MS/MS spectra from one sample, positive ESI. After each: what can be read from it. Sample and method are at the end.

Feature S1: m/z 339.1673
339.1667:20[precursor] 322.1403:100[C15H20N3O5+] 188.0827:5[C10H10N3O+] 182.0816:4 164.0709:7[C9H10NO2+] 152.0709:7[C8H10NO2+] 116.0711:5[C5H10NO2+] 86.0971:4[C5H12N+] 84.0815:9[C5H10N+] 70.0660:10[C4H8N+]
ID: The ion is C15H23N4O5+. Class: Carboxylic acids and derivatives. Confidence 0.99. tR 8.7 min.

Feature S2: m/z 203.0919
185.0816:33[C9H13O4+] 167.0707:46[C9H11O3+] 143.0708:50[C7H11O3+] 125.0602:100[C7H9O2+] 113.0602:17[C6H9O2+] 103.0396:25[C4H7O3+] 99.0447:62[C5H7O2+] 97.0655:43[C6H9O+] 84.0816:22 71.0500:39[C4H7O+]
ID: Precursor ion composition C9H15O5+; no structure assigned. tR 8.7 min.

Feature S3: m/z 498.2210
258.1093:5[C10H16N3O5+] 215.0669:11[C8H11N2O5+] 213.1239:100[C10H17N2O3+] 156.0771:6[C6H10N3O2+] 116.0711:22[C5H10NO2+] 110.0718:13[C5H8N3+] 88.0400:6[C3H6NO2+] 86.0972:7[C5H12N+] 84.0815:8[C5H10N+] 70.0660:52[C4H8N+]
ID: Ion C21H32N5O9+, likely [M+H]+ of C21H31N5O9; structure open. Class: Polypeptides. Confidence 0.99. tR 8.8 min.
Possible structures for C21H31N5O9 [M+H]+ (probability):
- 11% CC(=O)NCC(=O)NC(CC(=O)O)C(=O)NC(C)C(=O)N1CCCC1C(=O)N1CCCC1C(=O)O (in silico)
- 89% something else

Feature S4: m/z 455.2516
437.2162:15[C21H31N3O7+•] 230.1142:14[C9H16N3O4+] 229.1551:100[C11H21N2O3+] 209.0927:32[C10H13N2O3+] 199.1084:22[C9H15N2O3+] 181.0976:29[C9H13N2O2+] 116.0711:14[C5H10NO2+] 110.0719:29[C5H8N3+] 74.0609:22[C3H8NO+] 70.0660:94[C4H8N+]
ID: Ion C21H35N4O7+, likely [M+H]+ of C21H34N4O7; structure open. Class: Polypeptides. Confidence 0.94. tR 8.8 min.

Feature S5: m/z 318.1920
318.1910:86[precursor] 300.1239:38 259.1183:38[C12H19O6+] 175.0970:94[C8H15O4+] 157.0863:100[C8H13O3+] 139.0757:26[C8H11O2+] 111.0810:20[C7H11O+] 85.0291:77[C4H5O2+] 84.0815:42[C5H10N+] 60.0817:34[C3H10N+]
ID: acylcarnitine; CAR 8:1;O2; C15H27NO6; [M+H]+. tR 8.7 min.

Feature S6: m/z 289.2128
289.2130:100[precursor] 272.1865:67[C14H26NO4+] 271.2026:9[C14H27N2O3+] 253.1919:14[C14H25N2O2+] 116.0712:11[C5H10NO2+] 110.0719:8 86.0972:7[C5H12N+] 84.0816:20[C5H10N+] 72.0817:25[C4H10N+] 70.0660:20[C4H8N+]
ID: The ion is C14H29N2O4+. Confidence 1.00. tR 8.7 min.

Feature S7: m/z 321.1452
304.1185:17[C16H18NO5+] 303.1426:16 277.1192:36[C14H17N2O4+] 144.1023:100[C7H14NO2+] 126.0918:23[C7H12NO+] 116.0712:24[C5H10NO2+] 110.0719:14 86.0972:16[C5H12N+] 84.0816:47[C5H10N+] 70.0660:46[C4H8N+]
ID: Ion C16H21N2O5+, likely [M+H]+ of C16H20N2O5; structure open. Class: Carboxylic acids and derivatives. Confidence 0.75. tR 8.7 min.

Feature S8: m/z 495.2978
495.2982:100[precursor] 478.2718:15[C28H36N3O4+] 466.2718:49[C27H36N3O4+] 452.2561:16[C26H34N3O4+] 421.2139:8[C25H29N2O4+] 112.1126:8[C7H14N+] 100.0764:9[C5H10NO+] 86.0972:8[C5H12N+] 84.0815:14[C5H10N+] 70.0653:14[C4H8N+]
ID: Ion C28H39N4O4+, likely [M+H]+ of C28H38N4O4; structure open. Confidence 0.93. tR 8.7 min.
Possible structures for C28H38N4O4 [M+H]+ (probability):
- 11% O=C1CC2NCCCNCCCCN(CCCN1)C(=O)CCc1ccc(O)c(c1)Oc1ccc2cc1 (in silico)
- 4% O=C1CC(c2ccc(O)cc2)NCCCNCCCCN(C(=O)C=Cc2ccc(O)cc2)CCCN1
- 3% O=C1CC2NCCCNCCCCN(CCCN1)C(=O)C(Cc1ccc(O)cc1)c1cc2ccc1O (in silico)
- 82% something else

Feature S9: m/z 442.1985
414.2034:13[C22H28N3O5+] 379.1661:7[C22H23N2O4+] 369.1814:10[C21H25N2O4+] 315.1346:100[C17H19N2O4+] 298.1082:18[C17H16NO4+] 269.1292:41[C16H17N2O2+] 254.1181:16[C16H16NO2+] 119.0734:14[C8H9N+•] 72.0816:11[C4H10N+] 70.0660:15[C4H8N+]
ID: Ion C23H28N3O6+, likely [M+H]+ of C23H27N3O6; structure open. Class: Carboxylic acids and derivatives. Confidence 0.98. tR 8.7 min.
Possible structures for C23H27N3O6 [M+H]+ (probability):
- 17% CC(C)C1NC(=O)C(N)Cc2ccc(O)c(c2)Oc2ccc(cc2)CC(C(=O)O)NC1=O (in silico)
- 83% something else

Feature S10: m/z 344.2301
344.2301:23[precursor] 245.1613:100[C10H21N4O3+] 227.1513:9[C10H19N4O2+] 210.1245:11[C10H16N3O2+] 201.1239:17[C9H17N2O3+] 116.0711:66[C5H10NO2+] 86.0972:29[C5H12N+] 84.0815:21[C5H10N+] 72.0816:29[C4H10N+] 70.0660:32[C4H8N+]
ID: Ion C15H30N5O4+, likely [M+H]+ of C15H29N5O4; structure open. Class: Carboxylic acids and derivatives. Confidence 0.99. tR 8.7 min.
Possible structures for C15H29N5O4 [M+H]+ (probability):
- 8% CCCC(=O)NC(CCCNC(=N)N)C(=O)NC(C(=O)O)C(C)C (in silico)
- 3% CC(C)C(=O)NC(CCCNC(=N)N)C(=O)NC(C(=O)O)C(C)C (in silico)
- 89% something else

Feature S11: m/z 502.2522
229.1549:100[C11H21N2O3+] 228.0983:6[C9H14N3O4+] 183.1497:5[C10H19N2O+] 181.0977:5[C9H13N2O2+] 153.1026:6[C8H13N2O+] 116.0711:6[C5H10NO2+] 114.0667:6[C4H8N3O+] 86.0971:12[C5H12N+] 74.0609:8[C3H8NO+] 70.0659:58[C4H8N+]
ID: The ion is C21H36N5O9+. Confidence 0.96. tR 8.7 min.

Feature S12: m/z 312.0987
312.0989:100[precursor] 268.1089:38[C15H14N3O2+] 222.1029:18[C14H12N3+] 120.0813:10[C8H10N+] 116.0712:17 110.0719:13[C5H8N3+] 86.0972:15 84.0815:38 72.0817:11 70.0660:26[C4H8N+]
ID: Best ion formula, uncertain: C16H14N3O4+. Confidence 0.88. tR 8.8 min.

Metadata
Species: Mus musculus
Acquired on: Q-Exactive
Study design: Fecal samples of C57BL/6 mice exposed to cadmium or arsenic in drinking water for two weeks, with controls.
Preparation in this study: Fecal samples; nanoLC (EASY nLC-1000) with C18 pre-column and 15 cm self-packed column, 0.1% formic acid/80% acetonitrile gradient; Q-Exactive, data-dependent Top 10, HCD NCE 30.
Material: feces
Time: 2 weeks exposure
Method: nanoLC Q-Exactive positive DDA
Medium: drinking water
Strain: C57BL/6
Data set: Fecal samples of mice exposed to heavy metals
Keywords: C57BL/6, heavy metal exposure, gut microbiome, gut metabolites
